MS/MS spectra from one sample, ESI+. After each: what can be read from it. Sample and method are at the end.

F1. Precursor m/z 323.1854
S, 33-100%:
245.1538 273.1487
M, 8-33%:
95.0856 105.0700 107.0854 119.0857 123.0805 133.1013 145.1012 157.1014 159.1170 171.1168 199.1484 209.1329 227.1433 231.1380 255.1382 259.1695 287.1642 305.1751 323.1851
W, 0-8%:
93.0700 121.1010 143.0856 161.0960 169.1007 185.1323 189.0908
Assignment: Ion C18H27O5+, likely [M+H]+ of C18H26O5; structure open. (p = 0.90). Eluted at 496 s.

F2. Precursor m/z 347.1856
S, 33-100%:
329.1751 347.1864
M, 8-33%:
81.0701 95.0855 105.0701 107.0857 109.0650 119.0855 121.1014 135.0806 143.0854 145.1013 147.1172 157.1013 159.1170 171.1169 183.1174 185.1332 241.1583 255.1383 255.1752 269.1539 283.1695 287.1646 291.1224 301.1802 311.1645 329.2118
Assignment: Peaks explained: 329.1751 C20H25O4+, 311.1645 C20H23O3+, 301.1802 C19H25O3+, 283.1695 C19H23O2+, 269.1539 C18H21O2+, 107.0857 C8H11+. Composition C20H27O5+; not identified further. (p = 1.00). Eluted at 487 s.

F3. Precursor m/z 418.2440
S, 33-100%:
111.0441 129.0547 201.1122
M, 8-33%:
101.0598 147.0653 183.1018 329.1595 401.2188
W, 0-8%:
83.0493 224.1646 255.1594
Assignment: Composition C20H36NO8+; not identified further. (p = 1.00). Eluted at 483 s.

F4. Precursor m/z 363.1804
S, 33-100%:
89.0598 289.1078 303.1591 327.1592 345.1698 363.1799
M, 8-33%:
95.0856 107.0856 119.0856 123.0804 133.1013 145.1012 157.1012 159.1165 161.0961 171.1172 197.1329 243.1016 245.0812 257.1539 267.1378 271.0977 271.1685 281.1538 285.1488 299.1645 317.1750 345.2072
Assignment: Composition C20H27O6+; not identified further. (p = 1.00). Eluted at 491 s.

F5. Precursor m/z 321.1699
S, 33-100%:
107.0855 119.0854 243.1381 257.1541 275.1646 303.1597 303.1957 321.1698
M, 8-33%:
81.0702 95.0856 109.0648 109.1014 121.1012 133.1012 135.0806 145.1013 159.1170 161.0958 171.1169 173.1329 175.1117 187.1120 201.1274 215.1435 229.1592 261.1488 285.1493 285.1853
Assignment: Ion C18H25O5+, likely [M+H]+ of C18H24O5; structure open. (p = 0.90). Eluted at 498 s.

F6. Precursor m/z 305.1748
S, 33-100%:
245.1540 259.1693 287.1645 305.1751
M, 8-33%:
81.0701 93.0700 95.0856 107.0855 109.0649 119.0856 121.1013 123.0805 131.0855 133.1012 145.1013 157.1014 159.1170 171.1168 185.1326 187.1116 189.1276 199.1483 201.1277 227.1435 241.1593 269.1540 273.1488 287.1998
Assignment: Composition C18H25O4+; not identified further. (p = 1.00). Eluted at 505 s.

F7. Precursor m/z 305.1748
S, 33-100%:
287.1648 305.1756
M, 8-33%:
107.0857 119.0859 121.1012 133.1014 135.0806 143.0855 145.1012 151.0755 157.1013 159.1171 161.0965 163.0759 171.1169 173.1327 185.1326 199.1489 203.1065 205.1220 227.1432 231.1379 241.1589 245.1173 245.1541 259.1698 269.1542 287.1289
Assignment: Composition C18H25O4+; not identified further. (p = 1.00). Eluted at 486 s.

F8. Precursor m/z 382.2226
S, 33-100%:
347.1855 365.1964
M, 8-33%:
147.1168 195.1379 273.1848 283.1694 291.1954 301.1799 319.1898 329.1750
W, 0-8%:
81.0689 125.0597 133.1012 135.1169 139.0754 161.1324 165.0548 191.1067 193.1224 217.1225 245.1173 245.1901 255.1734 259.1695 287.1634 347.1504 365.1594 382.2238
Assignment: Assigned ions: 365.1964 C20H29O6+, 347.1855 C20H27O5+, 301.1799 C19H25O3+. Ion C20H32NO6+, likely [M+NH4]+ of C20H28O6; structure open. (p = 0.99). Eluted at 490 s.

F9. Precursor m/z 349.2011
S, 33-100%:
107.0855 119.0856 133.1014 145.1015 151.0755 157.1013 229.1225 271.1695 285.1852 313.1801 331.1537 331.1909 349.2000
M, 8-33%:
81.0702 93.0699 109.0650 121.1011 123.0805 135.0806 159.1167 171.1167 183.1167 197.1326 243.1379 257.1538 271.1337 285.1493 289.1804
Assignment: Ion C20H29O5+, likely [M+H]+ of C20H28O5; structure open. (p = 0.89). Eluted at 487 s.

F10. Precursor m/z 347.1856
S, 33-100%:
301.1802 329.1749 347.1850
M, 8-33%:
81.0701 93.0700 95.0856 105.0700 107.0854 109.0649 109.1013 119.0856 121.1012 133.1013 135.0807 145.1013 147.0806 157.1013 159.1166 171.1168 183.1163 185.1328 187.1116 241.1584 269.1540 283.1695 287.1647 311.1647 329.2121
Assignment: Composition C20H27O5+; not identified further. (p = 1.00). Eluted at 506 s.

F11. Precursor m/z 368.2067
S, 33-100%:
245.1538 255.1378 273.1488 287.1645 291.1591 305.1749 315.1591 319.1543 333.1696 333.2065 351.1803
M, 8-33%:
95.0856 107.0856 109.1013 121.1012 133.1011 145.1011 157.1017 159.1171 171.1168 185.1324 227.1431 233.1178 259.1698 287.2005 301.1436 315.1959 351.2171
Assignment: Peaks explained: 351.1803 C19H27O6+, 333.1696 C19H25O5+, 305.1749 C18H25O4+, 291.1591 C17H23O4+, 273.1488 C17H21O3+, 245.1538 C16H21O2+. Ion C19H30NO6+, likely [M+NH4]+ of C19H26O6; structure open. (p = 0.98). Eluted at 498 s.

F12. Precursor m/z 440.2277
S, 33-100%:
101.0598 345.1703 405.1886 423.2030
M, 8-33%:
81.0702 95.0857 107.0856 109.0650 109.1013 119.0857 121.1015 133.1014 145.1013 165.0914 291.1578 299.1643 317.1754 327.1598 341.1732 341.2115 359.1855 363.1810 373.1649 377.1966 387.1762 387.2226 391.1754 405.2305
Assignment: Ion C22H34NO8+, likely [M+NH4]+ of C22H30O8; structure open. (p = 0.95). Eluted at 488 s.

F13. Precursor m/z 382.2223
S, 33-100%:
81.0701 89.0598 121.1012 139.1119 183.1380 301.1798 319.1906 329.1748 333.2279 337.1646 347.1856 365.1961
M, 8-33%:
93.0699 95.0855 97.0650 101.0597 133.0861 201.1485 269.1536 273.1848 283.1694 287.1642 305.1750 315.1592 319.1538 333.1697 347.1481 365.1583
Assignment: Ion C20H32NO6+, likely [M+NH4]+ of C20H28O6; structure open. (p = 0.98). Eluted at 497 s.

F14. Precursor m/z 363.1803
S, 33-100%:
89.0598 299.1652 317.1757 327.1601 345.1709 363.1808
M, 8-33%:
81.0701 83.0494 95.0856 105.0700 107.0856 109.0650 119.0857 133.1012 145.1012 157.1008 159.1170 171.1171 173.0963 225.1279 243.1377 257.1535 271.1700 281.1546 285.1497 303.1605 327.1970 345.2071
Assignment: Fragment formulas: 345.1709 C20H25O5+, 299.1652 C19H23O3+, 89.0598 C4H9O2+. Composition C20H27O6+; not identified further. (p = 1.00). Eluted at 485 s.

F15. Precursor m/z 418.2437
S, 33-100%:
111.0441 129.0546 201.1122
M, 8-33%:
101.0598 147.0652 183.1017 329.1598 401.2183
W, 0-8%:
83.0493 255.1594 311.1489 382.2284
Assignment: Composition C20H36NO8+; not identified further. (p = 1.00). Eluted at 496 s.

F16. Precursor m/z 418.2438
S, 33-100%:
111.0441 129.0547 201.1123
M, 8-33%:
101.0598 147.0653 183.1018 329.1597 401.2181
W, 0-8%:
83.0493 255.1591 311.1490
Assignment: Composition C20H36NO8+; not identified further. (p = 1.00). Eluted at 502 s.

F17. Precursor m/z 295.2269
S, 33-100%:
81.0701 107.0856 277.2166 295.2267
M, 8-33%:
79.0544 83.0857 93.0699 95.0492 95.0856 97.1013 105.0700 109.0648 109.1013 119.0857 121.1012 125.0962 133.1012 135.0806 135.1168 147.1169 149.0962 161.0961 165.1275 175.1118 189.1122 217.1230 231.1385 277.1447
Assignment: Peaks explained: 277.2166 C18H29O2+, 107.0856 C8H11+, 97.1013 C7H13+, 81.0701 C6H9+. Composition C18H31O3+; not identified further. (p = 1.00). Eluted at 501 s.

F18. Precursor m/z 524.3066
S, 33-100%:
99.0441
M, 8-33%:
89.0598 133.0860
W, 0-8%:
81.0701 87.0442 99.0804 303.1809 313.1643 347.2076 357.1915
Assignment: Peaks explained: 133.0860 C6H13O3+, 99.0441 C5H7O2+, 89.0598 C4H9O2+, 81.0701 C6H9+. Ion C24H46NO11+, likely [M+NH4]+ of C24H42O11; structure open. Class: Organooxygen compounds. (p = 0.95). Eluted at 505 s.

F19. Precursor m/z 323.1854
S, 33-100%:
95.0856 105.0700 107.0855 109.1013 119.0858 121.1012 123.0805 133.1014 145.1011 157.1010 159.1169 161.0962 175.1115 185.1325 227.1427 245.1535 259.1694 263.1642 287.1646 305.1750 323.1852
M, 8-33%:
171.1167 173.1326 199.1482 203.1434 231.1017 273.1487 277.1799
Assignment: Fragment formulas: 305.1750 C18H25O4+, 287.1646 C18H23O3+, 245.1535 C16H21O2+. Ion C18H27O5+, likely [M+H]+ of C18H26O5; structure open. (p = 0.87). Eluted at 489 s.

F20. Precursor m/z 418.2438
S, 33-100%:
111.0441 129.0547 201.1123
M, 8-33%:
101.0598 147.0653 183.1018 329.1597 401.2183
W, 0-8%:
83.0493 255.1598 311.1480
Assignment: Composition C20H36NO8+; not identified further. (p = 1.00). Eluted at 490 s.

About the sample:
Source given for the study: environmental samples
Instrument: Q Exactive
Study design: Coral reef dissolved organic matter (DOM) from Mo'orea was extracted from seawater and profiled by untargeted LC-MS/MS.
Material: seawater DOM (PPL extract)
Method: Q Exactive LC-MS/MS, PPL extract
Setting: coral reef, Mo'orea
Data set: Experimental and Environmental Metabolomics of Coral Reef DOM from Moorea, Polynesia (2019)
